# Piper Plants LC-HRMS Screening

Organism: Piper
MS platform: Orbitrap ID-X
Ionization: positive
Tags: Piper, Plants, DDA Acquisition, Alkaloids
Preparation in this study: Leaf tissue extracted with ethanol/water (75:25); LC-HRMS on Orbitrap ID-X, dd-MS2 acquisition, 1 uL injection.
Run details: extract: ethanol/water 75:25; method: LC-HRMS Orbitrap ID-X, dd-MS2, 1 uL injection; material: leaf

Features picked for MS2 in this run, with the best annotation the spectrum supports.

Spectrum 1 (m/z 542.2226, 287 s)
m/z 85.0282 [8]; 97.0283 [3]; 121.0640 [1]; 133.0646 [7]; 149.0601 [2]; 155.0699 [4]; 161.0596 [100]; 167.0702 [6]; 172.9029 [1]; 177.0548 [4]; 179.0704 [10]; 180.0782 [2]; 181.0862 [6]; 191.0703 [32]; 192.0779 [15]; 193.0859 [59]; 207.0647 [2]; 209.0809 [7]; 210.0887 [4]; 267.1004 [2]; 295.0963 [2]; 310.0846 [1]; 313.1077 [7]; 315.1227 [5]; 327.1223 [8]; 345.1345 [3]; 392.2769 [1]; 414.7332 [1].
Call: Likely formula C25H32O12 ([M+NH4]+, ion C25H36NO12+).
Peak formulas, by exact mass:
85.0282: C4H5O2+
133.0646: C9H9O+
161.0596: C10H9O2+
167.0702: C9H11O3+
177.0548: C10H9O3+
179.0704: C10H11O3+
181.0862: C10H13O3+
191.0703: C11H11O3+
192.0779: C11H12O3+•
193.0859: C11H13O3+
209.0809: C11H13O4+
315.1227: C18H19O5+

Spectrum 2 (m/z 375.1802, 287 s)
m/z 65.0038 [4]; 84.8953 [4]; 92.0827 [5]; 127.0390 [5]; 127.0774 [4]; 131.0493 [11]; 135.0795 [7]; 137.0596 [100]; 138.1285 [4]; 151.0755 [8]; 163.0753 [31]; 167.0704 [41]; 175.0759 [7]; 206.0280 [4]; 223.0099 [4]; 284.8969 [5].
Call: The ion is C21H27O6+.
Peak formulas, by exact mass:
127.0390: C6H7O3+
131.0493: C9H7O+
135.0795: C9H11O+
137.0596: C8H9O2+
151.0755: C9H11O2+
163.0753: C10H11O2+
167.0704: C9H11O3+
175.0759: C11H11O2+
Chance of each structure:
COc1cc(CC(CO)C(CO)Cc2cc(OC)c(O)c(OC)c2)ccc1O as [M+H-H2O]+ (0.18)
COc1cc(CC2COCC2Cc2cc(OC)c(O)c(OC)c2)ccc1O as [M+H]+ (in silico) (0.04)
other (0.78)

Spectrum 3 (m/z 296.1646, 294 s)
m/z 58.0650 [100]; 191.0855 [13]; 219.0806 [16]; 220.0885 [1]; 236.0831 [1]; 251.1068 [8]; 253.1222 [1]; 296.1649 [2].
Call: Likely formula C19H22NO2 ([M]+, ion C19H22NO2+). Likely class: Aporphines.
Peak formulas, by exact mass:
58.0650: C3H8N+
191.0855: C15H11+ loss of C4H11NO2
219.0806: C16H11O+ loss of C3H11NO
251.1068: C17H15O2+ loss of C2H7N
296.1649: precursor
Chance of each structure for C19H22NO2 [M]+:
COc1ccc2c(c1O)-c1cccc3c1C(C2)[N+](C)(C)CC3 (0.14)
COc1cc2c3c(c1O)-c1ccccc1CC3[N+](C)(C)CC2 (in silico) (0.12)
Annonamine, COc1c(O)cc2c3c1-c1ccccc1CC3[N+](C)(C)CC2 (0.08)
other (0.66)

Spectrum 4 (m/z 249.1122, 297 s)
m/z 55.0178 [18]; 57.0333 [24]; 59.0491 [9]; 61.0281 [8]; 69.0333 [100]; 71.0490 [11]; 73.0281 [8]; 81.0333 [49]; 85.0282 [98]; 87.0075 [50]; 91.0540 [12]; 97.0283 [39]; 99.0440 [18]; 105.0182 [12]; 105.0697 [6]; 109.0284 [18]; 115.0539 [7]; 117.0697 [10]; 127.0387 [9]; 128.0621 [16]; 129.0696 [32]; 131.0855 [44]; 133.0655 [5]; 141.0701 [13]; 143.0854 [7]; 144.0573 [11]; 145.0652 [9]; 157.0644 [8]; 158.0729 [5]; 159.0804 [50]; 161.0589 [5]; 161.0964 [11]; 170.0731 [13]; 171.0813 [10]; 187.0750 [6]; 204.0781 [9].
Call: The ion is C14H17O4+.
Peak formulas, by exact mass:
55.0178: C3H3O+ loss of C11H14O3
57.0333: C3H5O+ loss of C11H12O3
59.0491: C3H7O+ loss of C11H10O3
61.0281: C2H5O2+ loss of C12H12O2
69.0333: C4H5O+ loss of C10H12O3
71.0490: C4H7O+ loss of C10H10O3
73.0281: C3H5O2+ loss of C11H12O2
81.0333: C5H5O+ loss of C9H12O3
85.0282: C4H5O2+ loss of C10H12O2
87.0075: C3H3O3+ loss of C11H14O
91.0540: C7H7+ loss of C7H10O4
97.0283: C5H5O2+ loss of C9H12O2
99.0440: C5H7O2+ loss of C9H10O2
105.0182: C3H5O4+ loss of C11H12
105.0697: C8H9+ loss of C6H8O4
109.0284: C6H5O2+ loss of C8H12O2
115.0539: C9H7+ loss of C5H10O4
117.0697: C9H9+ loss of C5H8O4
127.0387: C6H7O3+ loss of C8H10O
128.0621: C10H8+•
129.0696: C10H9+ loss of C4H8O4
131.0855: C10H11+ loss of C4H6O4
133.0655: C9H9O+ loss of C5H8O3
141.0701: C11H9+ loss of C3H8O4
143.0854: C11H11+ loss of C3H6O4
144.0573: C10H8O+•
145.0652: C10H9O+ loss of C4H8O3
157.0644: C11H9O+ loss of C3H8O3
159.0804: C11H11O+ loss of C3H6O3
161.0589: C10H9O2+ loss of C4H8O2
161.0964: C11H13O+ loss of C3H4O3
170.0731: C12H10O+•
187.0750: C12H11O2+ loss of C2H6O2

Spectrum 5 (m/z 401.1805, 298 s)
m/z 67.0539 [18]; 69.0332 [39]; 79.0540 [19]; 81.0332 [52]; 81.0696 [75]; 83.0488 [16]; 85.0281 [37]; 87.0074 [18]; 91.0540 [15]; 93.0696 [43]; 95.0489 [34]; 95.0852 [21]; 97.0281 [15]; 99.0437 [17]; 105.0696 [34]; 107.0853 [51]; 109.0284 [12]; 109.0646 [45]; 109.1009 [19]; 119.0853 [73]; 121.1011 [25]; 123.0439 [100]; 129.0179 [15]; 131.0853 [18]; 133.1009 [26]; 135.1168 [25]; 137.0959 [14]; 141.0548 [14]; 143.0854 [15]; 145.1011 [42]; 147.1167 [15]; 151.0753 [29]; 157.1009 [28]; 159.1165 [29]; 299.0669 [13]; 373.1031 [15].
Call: Likely formula C19H28O9 ([M+H]+, ion C19H29O9+).
Peak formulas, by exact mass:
67.0539: C5H7+
69.0332: C4H5O+
79.0540: C6H7+
81.0332: C5H5O+
81.0696: C6H9+
83.0488: C5H7O+
85.0281: C4H5O2+
87.0074: C3H3O3+
91.0540: C7H7+
93.0696: C7H9+
95.0489: C6H7O+
95.0852: C7H11+
97.0281: C5H5O2+
99.0437: C5H7O2+
105.0696: C8H9+
107.0853: C8H11+
109.0284: C6H5O2+
109.0646: C7H9O+
109.1009: C8H13+
119.0853: C9H11+
121.1011: C9H13+
123.0439: C7H7O2+
129.0179: C5H5O4+
131.0853: C10H11+
133.1009: C10H13+
135.1168: C10H15+
137.0959: C9H13O+
141.0548: C7H9O3+
143.0854: C11H11+
145.1011: C11H13+
147.1167: C11H15+
151.0753: C9H11O2+
157.1009: C12H13+
159.1165: C12H15+

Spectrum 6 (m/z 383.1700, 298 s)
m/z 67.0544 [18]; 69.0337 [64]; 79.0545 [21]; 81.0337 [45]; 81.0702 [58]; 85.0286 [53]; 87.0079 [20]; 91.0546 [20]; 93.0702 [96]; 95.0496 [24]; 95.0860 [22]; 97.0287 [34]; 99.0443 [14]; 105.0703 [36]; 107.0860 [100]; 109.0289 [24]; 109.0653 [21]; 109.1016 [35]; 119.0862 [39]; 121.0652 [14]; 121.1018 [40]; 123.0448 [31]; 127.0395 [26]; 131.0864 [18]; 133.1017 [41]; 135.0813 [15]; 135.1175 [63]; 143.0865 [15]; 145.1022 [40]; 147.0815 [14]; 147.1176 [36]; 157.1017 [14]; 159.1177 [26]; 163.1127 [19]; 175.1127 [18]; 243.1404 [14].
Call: The ion is C19H27O8+.
Peak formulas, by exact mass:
67.0544: C5H7+
69.0337: C4H5O+
79.0545: C6H7+
81.0337: C5H5O+
81.0702: C6H9+
85.0286: C4H5O2+
87.0079: C3H3O3+
91.0546: C7H7+
93.0702: C7H9+
95.0496: C6H7O+
95.0860: C7H11+
97.0287: C5H5O2+
99.0443: C5H7O2+
105.0703: C8H9+
107.0860: C8H11+
109.0289: C6H5O2+
109.0653: C7H9O+
109.1016: C8H13+
119.0862: C9H11+
121.0652: C8H9O+
121.1018: C9H13+
123.0448: C7H7O2+
127.0395: C6H7O3+
133.1017: C10H13+
135.1175: C10H15+
147.1176: C11H15+
157.1017: C12H13+

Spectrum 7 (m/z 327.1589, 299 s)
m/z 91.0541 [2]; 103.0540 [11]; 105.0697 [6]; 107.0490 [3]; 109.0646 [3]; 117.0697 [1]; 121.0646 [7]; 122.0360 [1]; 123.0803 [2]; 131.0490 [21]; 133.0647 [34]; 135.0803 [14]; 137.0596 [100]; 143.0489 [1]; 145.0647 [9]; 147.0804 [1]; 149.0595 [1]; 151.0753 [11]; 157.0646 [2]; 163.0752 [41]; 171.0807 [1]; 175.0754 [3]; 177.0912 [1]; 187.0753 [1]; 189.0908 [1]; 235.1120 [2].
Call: The ion is C20H23O4+.
Peak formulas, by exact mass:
103.0540: C8H7+
105.0697: C8H9+
121.0646: C8H9O+
131.0490: C9H7O+ loss of C11H16O3
133.0647: C9H9O+ loss of C11H14O3
135.0803: C9H11O+ loss of C11H12O3
137.0596: C8H9O2+ loss of C12H14O2
145.0647: C10H9O+ loss of C10H14O3
151.0753: C9H11O2+ loss of C11H12O2
163.0752: C10H11O2+ loss of C10H12O2
Chance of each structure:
Secoisolariciresinol, COc1cc(CC(CO)C(CO)Cc2ccc(O)c(OC)c2)ccc1O as [M+H-2H2O]+ (0.30)
COc1ccc2c(c1)CC(C1COc3ccc(OC)cc3C1)CO2 as [M+H]+ (0.03)
other (0.67)

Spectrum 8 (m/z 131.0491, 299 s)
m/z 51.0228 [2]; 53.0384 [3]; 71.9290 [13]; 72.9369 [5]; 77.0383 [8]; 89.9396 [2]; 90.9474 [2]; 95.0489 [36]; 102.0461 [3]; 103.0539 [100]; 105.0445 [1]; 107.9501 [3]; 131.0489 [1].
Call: The ion is C9H7O+.
Peak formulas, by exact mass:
77.0383: C6H5+ loss of C3H2O
103.0539: C8H7+ loss of CO
131.0489: precursor

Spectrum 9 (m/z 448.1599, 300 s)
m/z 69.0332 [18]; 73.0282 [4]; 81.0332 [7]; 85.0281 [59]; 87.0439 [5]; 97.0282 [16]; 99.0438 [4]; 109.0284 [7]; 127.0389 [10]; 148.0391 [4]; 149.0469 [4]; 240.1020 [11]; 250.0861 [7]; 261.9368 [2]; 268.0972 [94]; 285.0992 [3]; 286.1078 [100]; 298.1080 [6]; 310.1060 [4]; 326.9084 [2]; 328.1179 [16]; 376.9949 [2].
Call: Tentative composition C22H26NO9+.
Peak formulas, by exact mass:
69.0332: C4H5O+
81.0332: C5H5O+
85.0281: C4H5O2+
87.0439: C4H7O2+
97.0282: C5H5O2+
99.0438: C5H7O2+
109.0284: C6H5O2+
127.0389: C6H7O3+
148.0391: C8H6NO2+
240.1020: C15H14NO2+
250.0861: C16H12NO2+ loss of C6H14O7
268.0972: C16H14NO3+ loss of C6H12O6
286.1078: C16H16NO4+ loss of C6H10O5
298.1080: C17H16NO4+ loss of C5H10O5
328.1179: C18H18NO5+ loss of C4H8O4

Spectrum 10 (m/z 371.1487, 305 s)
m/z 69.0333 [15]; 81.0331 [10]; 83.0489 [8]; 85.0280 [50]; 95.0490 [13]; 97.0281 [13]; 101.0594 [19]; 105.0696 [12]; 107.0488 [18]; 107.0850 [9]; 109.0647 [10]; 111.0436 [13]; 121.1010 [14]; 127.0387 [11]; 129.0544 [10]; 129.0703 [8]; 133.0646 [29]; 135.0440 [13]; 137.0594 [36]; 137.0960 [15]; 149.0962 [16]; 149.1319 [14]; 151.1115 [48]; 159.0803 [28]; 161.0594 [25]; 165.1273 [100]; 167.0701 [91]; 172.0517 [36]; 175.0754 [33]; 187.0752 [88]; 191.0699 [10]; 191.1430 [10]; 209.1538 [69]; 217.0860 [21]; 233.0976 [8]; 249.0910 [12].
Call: Tentative composition C21H23O6+.
Peak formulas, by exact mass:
69.0333: C4H5O+
81.0331: C5H5O+
83.0489: C5H7O+
85.0280: C4H5O2+
95.0490: C6H7O+
97.0281: C5H5O2+
101.0594: C5H9O2+
105.0696: C8H9+
107.0488: C7H7O+
107.0850: C8H11+
109.0647: C7H9O+
111.0436: C6H7O2+
121.1010: C9H13+
127.0387: C6H7O3+
129.0544: C6H9O3+
129.0703: C10H9+
133.0646: C9H9O+
135.0440: C8H7O2+
137.0594: C8H9O2+
137.0960: C9H13O+
149.0962: C10H13O+
149.1319: C11H17+
151.1115: C10H15O+
159.0803: C11H11O+
161.0594: C10H9O2+
165.1273: C11H17O+
167.0701: C9H11O3+
172.0517: C11H8O2+•
175.0754: C11H11O2+ loss of C10H12O4
187.0752: C12H11O2+ loss of C9H12O4
191.0699: C11H11O3+ loss of C10H12O3
191.1430: C13H19O+ loss of C8H4O5
217.0860: C13H13O3+ loss of C8H10O3
249.0910: C17H13O2+ loss of C4H10O4

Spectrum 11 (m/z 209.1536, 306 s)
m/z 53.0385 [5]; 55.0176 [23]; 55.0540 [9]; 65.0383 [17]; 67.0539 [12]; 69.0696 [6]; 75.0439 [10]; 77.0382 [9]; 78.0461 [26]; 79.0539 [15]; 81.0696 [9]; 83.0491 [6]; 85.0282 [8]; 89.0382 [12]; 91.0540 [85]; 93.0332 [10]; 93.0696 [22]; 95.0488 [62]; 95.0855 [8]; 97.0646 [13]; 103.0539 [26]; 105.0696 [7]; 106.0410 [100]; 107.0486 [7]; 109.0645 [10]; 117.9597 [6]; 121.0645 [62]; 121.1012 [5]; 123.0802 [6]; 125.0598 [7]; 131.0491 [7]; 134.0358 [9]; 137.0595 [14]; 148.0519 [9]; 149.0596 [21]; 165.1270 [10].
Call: The ion is C13H21O2+.
Peak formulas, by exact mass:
53.0385: C4H5+ loss of C9H16O2
55.0176: C3H3O+ loss of C10H18O
55.0540: C4H7+ loss of C9H14O2
65.0383: C5H5+ loss of C8H16O2
67.0539: C5H7+ loss of C8H14O2
69.0696: C5H9+ loss of C8H12O2
75.0439: C3H7O2+ loss of C10H14
77.0382: C6H5+ loss of C7H16O2
78.0461: C6H6+•
79.0539: C6H7+ loss of C7H14O2
81.0696: C6H9+ loss of C7H12O2
83.0491: C5H7O+ loss of C8H14O
85.0282: C4H5O2+ loss of C9H16
89.0382: C7H5+ loss of C6H16O2
91.0540: C7H7+ loss of C6H14O2
93.0332: C6H5O+ loss of C7H16O
93.0696: C7H9+ loss of C6H12O2
95.0488: C6H7O+ loss of C7H14O
95.0855: C7H11+ loss of C6H10O2
97.0646: C6H9O+ loss of C7H12O
103.0539: C8H7+ loss of C5H14O2
105.0696: C8H9+ loss of C5H12O2
106.0410: C7H6O+•
107.0486: C7H7O+ loss of C6H14O
109.0645: C7H9O+ loss of C6H12O
121.0645: C8H9O+ loss of C5H12O
121.1012: C9H13+ loss of C4H8O2
123.0802: C8H11O+ loss of C5H10O
125.0598: C7H9O2+ loss of C6H12
137.0595: C8H9O2+ loss of C5H12
165.1270: C11H17O+ loss of C2H4O
Chance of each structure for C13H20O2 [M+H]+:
CC(=O)C=CC12OC1(C)CCCC2(C)C (0.07)
hydroxy-beta-ionone, CC(=O)C=CC1=C(C)CC(O)CC1(C)C (0.06)
other (0.87)

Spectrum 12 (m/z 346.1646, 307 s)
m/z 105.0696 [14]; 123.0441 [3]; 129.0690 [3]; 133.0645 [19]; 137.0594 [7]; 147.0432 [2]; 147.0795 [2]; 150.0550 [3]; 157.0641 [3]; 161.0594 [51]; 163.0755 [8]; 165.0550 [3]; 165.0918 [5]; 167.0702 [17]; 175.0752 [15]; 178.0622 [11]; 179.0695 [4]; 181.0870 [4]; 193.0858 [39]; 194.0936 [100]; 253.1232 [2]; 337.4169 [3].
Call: The ion is C19H24NO5+.
Peak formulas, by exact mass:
105.0696: C8H9+
133.0645: C9H9O+
137.0594: C8H9O2+
161.0594: C10H9O2+ loss of C9H15NO3
163.0755: C10H11O2+ loss of C9H13NO3
167.0702: C9H11O3+ loss of C10H13NO2
175.0752: C11H11O2+ loss of C8H13NO3
178.0622: C10H10O3+•
179.0695: C10H11O3+ loss of C9H13NO2
193.0858: C11H13O3+ loss of C8H11NO2
194.0936: C11H14O3+•
